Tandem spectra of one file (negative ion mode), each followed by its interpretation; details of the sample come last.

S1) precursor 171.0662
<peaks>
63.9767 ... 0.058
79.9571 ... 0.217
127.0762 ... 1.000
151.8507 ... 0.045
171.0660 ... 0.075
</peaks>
Ion C8H11O4-, likely [M-H]- of C8H12O4; structure open. Retention time: 8.1 min. Collision energy 35.
Peak assignments: 127.0762: C7H11O2- (CO2 lost); 171.0660: C8H11O4- precursor
Possible structures for C8H12O4 [M-H]- (probability): 1,4-Cyclohexanedicarboxylic acid, O=C(O)C1CCC(C(=O)O)CC1: 0.23; 1,2-Cyclohexanedicarboxylic acid, O=C(O)C1CCCCC1C(=O)O: 0.07; 1,3-Cyclohexanedicarboxylic acid, O=C(O)C1CCCC(C(=O)O)C1: 0.06; cyclohexane-1,1-dicarboxylic acid, O=C(O)C1(C(=O)O)CCCCC1: 0.03; none of these: 0.61

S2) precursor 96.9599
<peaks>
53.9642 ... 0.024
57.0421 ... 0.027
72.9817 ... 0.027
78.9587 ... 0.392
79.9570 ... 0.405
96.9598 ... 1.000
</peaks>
The ion is HO4S-. May be an in-source fragment. Retention time: 8.5 min. Collision energy 35.

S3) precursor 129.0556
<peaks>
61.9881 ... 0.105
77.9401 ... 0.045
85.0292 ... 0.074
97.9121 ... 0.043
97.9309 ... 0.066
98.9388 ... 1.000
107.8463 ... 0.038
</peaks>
Not annotated. Retention time: 8.3 min. Collision energy 35.

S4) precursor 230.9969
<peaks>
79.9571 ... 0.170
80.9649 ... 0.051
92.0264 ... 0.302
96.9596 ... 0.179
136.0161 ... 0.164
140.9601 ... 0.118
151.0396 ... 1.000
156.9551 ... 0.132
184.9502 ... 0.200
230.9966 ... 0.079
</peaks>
Ion C8H7O6S-, likely [M-H]- of C8H8O6S; structure open. Retention time: 8.5 min. Collision energy 35.
Peak assignments: 80.9649: HO3S-; 92.0264: C6H4O-•; 96.9596: HO4S-; 136.0161: C7H4O3-•; 151.0396: C8H7O3- (SO3 lost); 230.9966: C8H7O6S- precursor
Possible structures for C8H8O6S [M-H]- (probability): methyl-4-hydroxybenzoate O-sulfate, COC(=O)c1ccc(OS(=O)(=O)O)cc1: 0.27; Vanillin-4-sulfate, COc1cc(C=O)ccc1OS(=O)(=O)O: 0.04; COC(=O)c1cccc(OS(=O)(=O)O)c1 (in silico): 0.04; none of these: 0.65

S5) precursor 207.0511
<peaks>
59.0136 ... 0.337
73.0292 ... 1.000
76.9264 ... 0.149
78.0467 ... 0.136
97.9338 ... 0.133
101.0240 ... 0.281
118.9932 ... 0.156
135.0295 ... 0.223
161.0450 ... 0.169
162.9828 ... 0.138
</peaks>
The ion is C7H11O7-. Retention time: 8.0 min. Collision energy 35.
Peak assignments: 59.0136: C2H3O2-; 73.0292: C3H5O2-; 78.0467: C6H6-•; 101.0240: C4H5O3-; 135.0295: C4H7O5- (C3H4O2 lost); 161.0450: C6H9O5- (CH2O2 lost)

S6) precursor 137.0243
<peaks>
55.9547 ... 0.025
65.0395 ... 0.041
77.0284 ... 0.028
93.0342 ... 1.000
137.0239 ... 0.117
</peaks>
Ion C7H5O3-, likely [M-H]- of C7H6O3; structure open. Retention time: 8.5 min. Collision energy 35.
Peak assignments: 65.0395: C5H5- (C2O3 lost); 93.0342: C6H5O- (CO2 lost); 137.0239: C7H5O3- precursor
Possible structures for C7H6O3 [M-H]- (probability): Salicylic acid, O=C(O)c1ccccc1O: 0.41; 4-Hydroxybenzoic acid, O=C(O)c1ccc(O)cc1: 0.10; 3-(furan-3-yl)prop-2-enoic acid, O=C(O)C=Cc1ccoc1: 0.03; none of these: 0.46

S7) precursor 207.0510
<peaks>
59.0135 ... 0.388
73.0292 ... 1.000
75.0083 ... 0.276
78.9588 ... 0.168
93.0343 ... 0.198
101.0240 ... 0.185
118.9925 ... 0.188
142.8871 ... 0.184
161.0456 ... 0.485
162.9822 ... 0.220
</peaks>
The ion is C7H11O7-. Retention time: 8.1 min. Collision energy 35.
Peak assignments: 59.0135: C2H3O2-; 73.0292: C3H5O2-; 75.0083: C2H3O3-; 93.0343: C6H5O-; 101.0240: C4H5O3-; 161.0456: C6H9O5- (CH2O2 lost)

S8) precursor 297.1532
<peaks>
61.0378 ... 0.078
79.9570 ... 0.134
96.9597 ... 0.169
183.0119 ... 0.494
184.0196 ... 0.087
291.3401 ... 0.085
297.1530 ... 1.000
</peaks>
Ion C16H25O3S-, likely [M-H]- of C16H26O3S; structure open. Likely class: Benzene and substituted derivatives. Retention time: 8.6 min. Collision energy 35.
Peak assignments: 183.0119: C8H7O3S-; 184.0196: C8H8O3S-•; 297.1530: C16H25O3S- precursor
Possible structures for C16H26O3S [M-H]- (probability): 4-decan-3-ylbenzenesulfonic acid, CCCCCCCC(CC)c1ccc(S(=O)(=O)O)cc1: 0.18; 4-decan-2-ylbenzenesulfonic acid, CCCCCCCCC(C)c1ccc(S(=O)(=O)O)cc1: 0.07; 4-decylbenzenesulfonic acid, CCCCCCCCCCc1ccc(S(=O)(=O)O)cc1: 0.05; 4-decan-5-ylbenzenesulfonic acid, CCCCCC(CCCC)c1ccc(S(=O)(=O)O)cc1: 0.04; C10-LAS, CCCCCCC(CCC)c1ccc(S(=O)(=O)O)cc1: 0.04; none of these: 0.62

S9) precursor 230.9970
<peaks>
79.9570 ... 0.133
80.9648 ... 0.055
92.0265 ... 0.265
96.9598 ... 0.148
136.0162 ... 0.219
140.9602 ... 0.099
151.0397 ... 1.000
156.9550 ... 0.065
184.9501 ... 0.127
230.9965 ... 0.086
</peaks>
Ion C8H7O6S-, likely [M-H]- of C8H8O6S; structure open. Retention time: 8.7 min. Collision energy 35.
Peak assignments: 80.9648: HO3S-; 92.0265: C6H4O-•; 96.9598: HO4S-; 136.0162: C7H4O3-•; 151.0397: C8H7O3- (SO3 lost); 230.9965: C8H7O6S- precursor
Possible structures for C8H8O6S [M-H]- (probability): methyl-4-hydroxybenzoate O-sulfate, COC(=O)c1ccc(OS(=O)(=O)O)cc1: 0.27; Vanillin-4-sulfate, COc1cc(C=O)ccc1OS(=O)(=O)O: 0.04; COC(=O)c1cccc(OS(=O)(=O)O)c1 (in silico): 0.04; none of these: 0.65

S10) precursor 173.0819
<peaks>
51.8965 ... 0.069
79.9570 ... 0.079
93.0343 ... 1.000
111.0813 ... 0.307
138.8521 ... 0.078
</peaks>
The ion is C8H13O4-. Retention time: 8.0 min. Collision energy 35.
Peak assignments: 93.0343: C6H5O- (C2H8O3 lost); 111.0813: C7H11O- (CH2O3 lost)

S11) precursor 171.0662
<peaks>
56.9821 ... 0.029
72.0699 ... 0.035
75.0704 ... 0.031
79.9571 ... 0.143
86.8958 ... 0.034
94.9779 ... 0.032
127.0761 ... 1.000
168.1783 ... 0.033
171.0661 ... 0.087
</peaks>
Ion C8H11O4-, likely [M-H]- of C8H12O4; structure open. Retention time: 8.0 min. Collision energy 35.
Peak assignments: 127.0761: C7H11O2- (CO2 lost); 171.0661: C8H11O4- precursor
Possible structures for C8H12O4 [M-H]- (probability): 1,4-Cyclohexanedicarboxylic acid, O=C(O)C1CCC(C(=O)O)CC1: 0.21; none of these: 0.79

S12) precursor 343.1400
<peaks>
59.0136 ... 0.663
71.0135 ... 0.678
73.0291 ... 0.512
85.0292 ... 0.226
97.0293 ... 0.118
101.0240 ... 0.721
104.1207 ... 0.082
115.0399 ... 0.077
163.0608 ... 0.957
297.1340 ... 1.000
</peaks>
The ion is C16H23O8-. Retention time: 8.2 min. Collision energy 35.
Peak assignments: 59.0136: C2H3O2-; 71.0135: C3H3O2-; 73.0291: C3H5O2-; 85.0292: C4H5O2-; 97.0293: C5H5O2-; 101.0240: C4H5O3-; 115.0399: C5H7O3-; 163.0608: C6H11O5-; 297.1340: C15H21O6- (CH2O2 lost)

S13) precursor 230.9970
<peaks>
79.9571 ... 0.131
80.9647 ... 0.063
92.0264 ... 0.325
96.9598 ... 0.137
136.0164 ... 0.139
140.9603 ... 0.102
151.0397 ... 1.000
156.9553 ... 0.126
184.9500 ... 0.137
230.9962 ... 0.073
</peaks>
Ion C8H7O6S-, likely [M-H]- of C8H8O6S; structure open. Retention time: 8.6 min. Collision energy 35.
Peak assignments: 80.9647: HO3S-; 92.0264: C6H4O-•; 96.9598: HO4S-; 136.0164: C7H4O3-•; 151.0397: C8H7O3- (SO3 lost); 230.9962: C8H7O6S- precursor
Possible structures for C8H8O6S [M-H]- (probability): methyl-4-hydroxybenzoate O-sulfate, COC(=O)c1ccc(OS(=O)(=O)O)cc1: 0.27; Vanillin-4-sulfate, COc1cc(C=O)ccc1OS(=O)(=O)O: 0.04; COC(=O)c1cccc(OS(=O)(=O)O)c1 (in silico): 0.04; none of these: 0.65

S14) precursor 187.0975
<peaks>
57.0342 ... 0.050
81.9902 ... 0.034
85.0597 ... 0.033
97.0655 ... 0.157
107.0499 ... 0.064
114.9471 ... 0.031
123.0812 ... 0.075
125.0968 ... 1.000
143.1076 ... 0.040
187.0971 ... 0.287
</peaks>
[M-H]- of Azelaic acid (C9H16O4); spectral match. O=C(O)CCCCCCCC(=O)O. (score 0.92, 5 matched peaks). Retention time: 8.5 min. Collision energy 35.
Peak assignments: 57.0342: C3H5O-; 97.0655: C6H9O- (C3H6O3 lost); 123.0812: C8H11O- (CH2O2 + H2O lost); 125.0968: C8H13O- (CH2O3 lost); 143.1076: C8H15O2- (CO2 lost); 187.0971: C9H15O4- precursor

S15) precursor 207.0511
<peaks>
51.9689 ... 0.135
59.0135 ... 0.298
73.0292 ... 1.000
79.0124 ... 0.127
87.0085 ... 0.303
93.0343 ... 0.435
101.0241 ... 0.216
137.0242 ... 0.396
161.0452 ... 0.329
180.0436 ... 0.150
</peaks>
The ion is C7H11O7-. Retention time: 8.2 min. Collision energy 35.
Peak assignments: 59.0135: C2H3O2-; 73.0292: C3H5O2-; 87.0085: C3H3O3-; 93.0343: C6H5O-; 101.0241: C4H5O3-; 161.0452: C6H9O5- (CH2O2 lost)

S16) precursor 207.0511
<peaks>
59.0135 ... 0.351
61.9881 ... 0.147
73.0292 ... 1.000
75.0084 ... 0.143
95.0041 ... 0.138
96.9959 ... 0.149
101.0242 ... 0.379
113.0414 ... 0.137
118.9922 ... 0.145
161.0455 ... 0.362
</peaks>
The ion is C7H11O7-. Likely class: Organooxygen compounds. Retention time: 8.1 min. Collision energy 35.
Peak assignments: 59.0135: C2H3O2-; 73.0292: C3H5O2-; 75.0084: C2H3O3-; 101.0242: C4H5O3-; 161.0455: C6H9O5- (CH2O2 lost)

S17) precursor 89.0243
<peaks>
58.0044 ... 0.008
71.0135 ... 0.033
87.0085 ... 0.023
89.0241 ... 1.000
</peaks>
The ion is C3H5O3-. Retention time: 8.6 min. Collision energy 35.
Peak assignments: 71.0135: C3H3O2- (H2O lost); 89.0241: C3H5O3- precursor
Possible structures for C3H6O3 [M-H]- (probability): Dihydroxyacetone, O=C(CO)CO: 0.30; 1,1-dihydroxypropan-2-one, CC(=O)C(O)O: 0.05; Lactic acid, CC(O)C(=O)O: 0.05; none of these: 0.60

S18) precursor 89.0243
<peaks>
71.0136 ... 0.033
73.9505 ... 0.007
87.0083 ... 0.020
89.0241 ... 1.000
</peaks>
The ion is C3H5O3-. Retention time: 7.9 min. Collision energy 35.
Peak assignments: 71.0136: C3H3O2- (H2O lost); 89.0241: C3H5O3- precursor
Possible structures for C3H6O3 [M-H]- (probability): Lactic acid, CC(O)C(=O)O: 0.30; Dihydroxyacetone, O=C(CO)CO: 0.04; 1,1-dihydroxypropan-2-one, CC(=O)C(O)O: 0.03; none of these: 0.63

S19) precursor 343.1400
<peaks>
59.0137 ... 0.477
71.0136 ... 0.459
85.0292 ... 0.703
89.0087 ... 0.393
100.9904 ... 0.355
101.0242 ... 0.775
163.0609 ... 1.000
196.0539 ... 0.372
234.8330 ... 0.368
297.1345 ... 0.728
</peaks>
The ion is C16H23O8-. Retention time: 8.3 min. Collision energy 35.
Peak assignments: 59.0137: C2H3O2-; 71.0136: C3H3O2-; 85.0292: C4H5O2-; 101.0242: C4H5O3-; 163.0609: C6H11O5-; 297.1345: C15H21O6- (CH2O2 lost)

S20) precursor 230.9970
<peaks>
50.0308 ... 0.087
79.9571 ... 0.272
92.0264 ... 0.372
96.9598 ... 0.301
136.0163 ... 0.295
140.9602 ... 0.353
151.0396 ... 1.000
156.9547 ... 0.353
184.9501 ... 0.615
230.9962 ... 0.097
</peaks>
Ion C8H7O6S-, likely [M-H]- of C8H8O6S; structure open. Retention time: 8.2 min. Collision energy 35.
Peak assignments: 92.0264: C6H4O-•; 96.9598: HO4S-; 136.0163: C7H4O3-•; 151.0396: C8H7O3- (SO3 lost); 230.9962: C8H7O6S- precursor
Possible structures for C8H8O6S [M-H]- (probability): methyl-4-hydroxybenzoate O-sulfate, COC(=O)c1ccc(OS(=O)(=O)O)cc1: 0.27; Vanillin-4-sulfate, COc1cc(C=O)ccc1OS(=O)(=O)O: 0.04; COC(=O)c1cccc(OS(=O)(=O)O)c1 (in silico): 0.04; none of these: 0.65

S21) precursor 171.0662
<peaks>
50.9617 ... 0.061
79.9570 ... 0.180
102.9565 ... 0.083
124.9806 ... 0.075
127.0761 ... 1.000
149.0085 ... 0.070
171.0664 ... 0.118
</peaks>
Ion C8H11O4-, likely [M-H]- of C8H12O4; structure open. Retention time: 8.3 min. Collision energy 35.
Peak assignments: 127.0761: C7H11O2- (CO2 lost); 171.0664: C8H11O4- precursor
Possible structures for C8H12O4 [M-H]- (probability): 1,4-Cyclohexanedicarboxylic acid, O=C(O)C1CCC(C(=O)O)CC1: 0.10; none of these: 0.90

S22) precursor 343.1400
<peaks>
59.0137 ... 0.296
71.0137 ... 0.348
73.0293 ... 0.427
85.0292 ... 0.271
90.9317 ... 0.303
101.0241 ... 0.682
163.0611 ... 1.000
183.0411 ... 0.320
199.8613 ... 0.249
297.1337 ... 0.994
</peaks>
The ion is C16H23O8-. Retention time: 8.1 min. Collision energy 35.
Peak assignments: 59.0137: C2H3O2-; 71.0137: C3H3O2-; 73.0293: C3H5O2-; 85.0292: C4H5O2-; 101.0241: C4H5O3-; 163.0611: C6H11O5-; 297.1337: C15H21O6- (CH2O2 lost)

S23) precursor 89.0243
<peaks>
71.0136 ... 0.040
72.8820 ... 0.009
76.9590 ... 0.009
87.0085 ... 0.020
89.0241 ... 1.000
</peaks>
The ion is C3H5O3-. Retention time: 8.2 min. Collision energy 35.
Peak assignments: 71.0136: C3H3O2- (H2O lost); 89.0241: C3H5O3- precursor
Possible structures for C3H6O3 [M-H]- (probability): Lactic acid, CC(O)C(=O)O: 0.10; Dihydroxyacetone, O=C(CO)CO: 0.09; none of these: 0.81

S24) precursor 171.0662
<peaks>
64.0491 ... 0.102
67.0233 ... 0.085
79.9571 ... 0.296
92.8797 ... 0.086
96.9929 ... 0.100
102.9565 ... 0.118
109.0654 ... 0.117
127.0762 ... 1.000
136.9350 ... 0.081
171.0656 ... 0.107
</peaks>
Ion C8H11O4-, likely [M-H]- of C8H12O4; structure open. Retention time: 8.4 min. Collision energy 35.
Peak assignments: 96.9929: C4HO3- (C4H10O lost); 109.0654: C7H9O- (CH2O3 lost); 127.0762: C7H11O2- (CO2 lost); 171.0656: C8H11O4- precursor

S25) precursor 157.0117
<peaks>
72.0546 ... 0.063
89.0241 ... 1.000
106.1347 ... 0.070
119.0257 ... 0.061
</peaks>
The ion is C4H6NaO5-. This ion alone may not settle the call. Retention time: 8.0 min. Collision energy 35.
Peak assignments: 89.0241: C3H5O3- (CHNaO2 lost)

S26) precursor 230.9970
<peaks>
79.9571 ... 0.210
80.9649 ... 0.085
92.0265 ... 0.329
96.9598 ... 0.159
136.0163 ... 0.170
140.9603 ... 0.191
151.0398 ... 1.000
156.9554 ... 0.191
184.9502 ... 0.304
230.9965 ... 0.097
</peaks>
Ion C8H7O6S-, likely [M-H]- of C8H8O6S; structure open. Retention time: 8.4 min. Collision energy 35.
Peak assignments: 80.9649: HO3S-; 92.0265: C6H4O-•; 96.9598: HO4S-; 136.0163: C7H4O3-•; 151.0398: C8H7O3- (SO3 lost); 230.9965: C8H7O6S- precursor
Possible structures for C8H8O6S [M-H]- (probability): methyl-4-hydroxybenzoate O-sulfate, COC(=O)c1ccc(OS(=O)(=O)O)cc1: 0.27; Vanillin-4-sulfate, COc1cc(C=O)ccc1OS(=O)(=O)O: 0.04; COC(=O)c1cccc(OS(=O)(=O)O)c1 (in silico): 0.04; none of these: 0.65

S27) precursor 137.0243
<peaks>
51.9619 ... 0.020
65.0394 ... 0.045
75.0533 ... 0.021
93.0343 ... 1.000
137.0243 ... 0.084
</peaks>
Ion C7H5O3-, likely [M-H]- of C7H6O3; structure open. Retention time: 8.3 min. Collision energy 35.
Peak assignments: 65.0394: C5H5- (C2O3 lost); 93.0343: C6H5O- (CO2 lost); 137.0243: C7H5O3- precursor
Possible structures for C7H6O3 [M-H]- (probability): Salicylic acid, O=C(O)c1ccccc1O: 0.39; 4-Hydroxybenzoic acid, O=C(O)c1ccc(O)cc1: 0.13; 5-oxocyclohexa-1,3-diene-1-carboxylic acid, O=C1C=CC=C(C(=O)O)C1: 0.04; none of these: 0.44

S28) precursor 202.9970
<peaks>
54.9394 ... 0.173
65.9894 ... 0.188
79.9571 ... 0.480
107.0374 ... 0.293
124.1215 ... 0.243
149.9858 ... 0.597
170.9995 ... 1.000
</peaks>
Unassigned. Retention time: 8.3 min. Collision energy 35.

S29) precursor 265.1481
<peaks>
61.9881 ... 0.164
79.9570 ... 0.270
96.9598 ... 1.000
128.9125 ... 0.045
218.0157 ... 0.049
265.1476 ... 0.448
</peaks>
The ion is C12H25O4S-. Likely class: Organic sulfuric acids and derivatives. Retention time: 8.7 min. Collision energy 35.
Peak assignments: 96.9598: HO4S-; 265.1476: C12H25O4S- precursor

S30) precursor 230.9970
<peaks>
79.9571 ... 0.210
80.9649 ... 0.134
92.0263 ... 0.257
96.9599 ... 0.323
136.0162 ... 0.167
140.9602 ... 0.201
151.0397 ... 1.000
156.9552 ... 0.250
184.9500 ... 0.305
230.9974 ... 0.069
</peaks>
Ion C8H7O6S-, likely [M-H]- of C8H8O6S; structure open. Retention time: 8.3 min. Collision energy 35.
Peak assignments: 80.9649: HO3S-; 92.0263: C6H4O-•; 96.9599: HO4S-; 136.0162: C7H4O3-•; 151.0397: C8H7O3- (SO3 lost); 230.9974: C8H7O6S- precursor
Possible structures for C8H8O6S [M-H]- (probability): methyl-4-hydroxybenzoate O-sulfate, COC(=O)c1ccc(OS(=O)(=O)O)cc1: 0.27; Vanillin-4-sulfate, COc1cc(C=O)ccc1OS(=O)(=O)O: 0.04; COC(=O)c1cccc(OS(=O)(=O)O)c1 (in silico): 0.04; none of these: 0.65

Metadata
Sample origin: Homo sapiens
Acquired on: Thermo Fusion Tribrid Orbitrap
Study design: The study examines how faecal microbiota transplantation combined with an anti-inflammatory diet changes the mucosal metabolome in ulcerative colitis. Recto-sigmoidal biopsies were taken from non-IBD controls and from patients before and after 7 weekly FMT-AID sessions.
Treatment: none (non-IBD control)
Clinical group: non-IBD control
Material: colon biopsy
Run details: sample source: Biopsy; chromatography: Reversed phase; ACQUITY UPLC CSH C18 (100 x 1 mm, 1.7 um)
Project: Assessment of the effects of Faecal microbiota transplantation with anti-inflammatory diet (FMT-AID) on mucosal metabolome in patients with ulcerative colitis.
